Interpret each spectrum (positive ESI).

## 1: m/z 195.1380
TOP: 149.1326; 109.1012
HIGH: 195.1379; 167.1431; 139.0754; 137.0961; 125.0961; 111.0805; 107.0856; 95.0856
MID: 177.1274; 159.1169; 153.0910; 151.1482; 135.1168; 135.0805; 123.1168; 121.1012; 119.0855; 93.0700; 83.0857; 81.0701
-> Peaks explained: 149.1326 C11H17+, 111.0805 C7H11O+, 109.1012 C8H13+. The ion is C12H19O2+. It comes off at 8.5 min.

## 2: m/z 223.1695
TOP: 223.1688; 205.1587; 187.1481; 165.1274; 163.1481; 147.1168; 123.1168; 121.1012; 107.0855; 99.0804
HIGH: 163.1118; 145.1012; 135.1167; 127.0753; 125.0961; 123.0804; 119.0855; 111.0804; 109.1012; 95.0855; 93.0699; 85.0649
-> Main product ions: 205.1587 C14H21O+, 165.1274 C11H17O+, 147.1168 C11H15+, 123.1168 C9H15+, 107.0855 C8H11+, 99.0804 C6H11O+. The ion is C14H23O2+. It comes off at 8.5 min.

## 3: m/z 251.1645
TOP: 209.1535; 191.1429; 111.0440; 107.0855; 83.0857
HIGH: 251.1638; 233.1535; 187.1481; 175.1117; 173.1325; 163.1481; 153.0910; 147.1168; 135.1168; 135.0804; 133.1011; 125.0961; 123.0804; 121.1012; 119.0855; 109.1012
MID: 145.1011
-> Peaks explained: 209.1535 C13H21O2+, 191.1429 C13H19O+, 111.0440 C6H7O2+, 83.0857 C6H11+. Likely formula C15H22O3 ([M+H]+, ion C15H23O3+). It comes off at 8.5 min.

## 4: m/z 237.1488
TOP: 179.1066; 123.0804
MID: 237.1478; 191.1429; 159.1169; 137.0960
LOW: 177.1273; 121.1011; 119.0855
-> Fragment formulas: 179.1066 C11H15O2+, 137.0960 C9H13O+. The ion is C14H21O3+. It comes off at 8.5 min.

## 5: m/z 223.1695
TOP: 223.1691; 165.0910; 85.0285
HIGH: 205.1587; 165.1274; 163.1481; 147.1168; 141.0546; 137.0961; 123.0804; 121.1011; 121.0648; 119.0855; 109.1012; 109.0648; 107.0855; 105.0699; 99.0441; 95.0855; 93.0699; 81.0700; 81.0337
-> Peaks explained: 165.0910 C10H13O2+, 163.1481 C12H19+, 85.0285 C4H5O2+. The ion is C14H23O2+. It comes off at 8.6 min.

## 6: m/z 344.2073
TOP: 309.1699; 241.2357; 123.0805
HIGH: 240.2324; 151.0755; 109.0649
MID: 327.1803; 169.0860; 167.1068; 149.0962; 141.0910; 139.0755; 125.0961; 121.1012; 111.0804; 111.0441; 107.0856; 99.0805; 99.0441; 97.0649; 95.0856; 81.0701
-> The ion is C17H30NO6+. It comes off at 8.6 min.

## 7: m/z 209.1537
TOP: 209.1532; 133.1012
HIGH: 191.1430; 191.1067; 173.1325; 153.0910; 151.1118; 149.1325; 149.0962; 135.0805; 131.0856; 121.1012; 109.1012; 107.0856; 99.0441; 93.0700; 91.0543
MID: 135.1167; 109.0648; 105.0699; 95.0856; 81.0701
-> Fragments: 191.1430 C13H19O+, 153.0910 C9H13O2+, 149.0962 C10H13O+, 133.1012 C10H13+, 109.1012 C8H13+, 107.0856 C8H11+. The ion is C13H21O2+. It comes off at 8.6 min.

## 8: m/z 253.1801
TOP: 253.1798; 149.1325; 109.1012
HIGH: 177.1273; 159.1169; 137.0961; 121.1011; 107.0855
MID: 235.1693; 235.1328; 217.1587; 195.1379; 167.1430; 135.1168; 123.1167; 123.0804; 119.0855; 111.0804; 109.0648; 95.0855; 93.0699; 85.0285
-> Fragments: 149.1325 C11H17+, 109.1012 C8H13+. Likely formula C15H24O3 ([M+H]+, ion C15H25O3+). It comes off at 8.5 min.

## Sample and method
Source given for the study: environmental samples
Instrument: Q Exactive
Preparation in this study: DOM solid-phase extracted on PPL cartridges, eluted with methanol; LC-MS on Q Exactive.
Extract: PPL solid-phase extraction, methanol
Setting: water depth 2 m
Material: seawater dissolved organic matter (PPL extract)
Data set: DOM - Patagonia Fjord
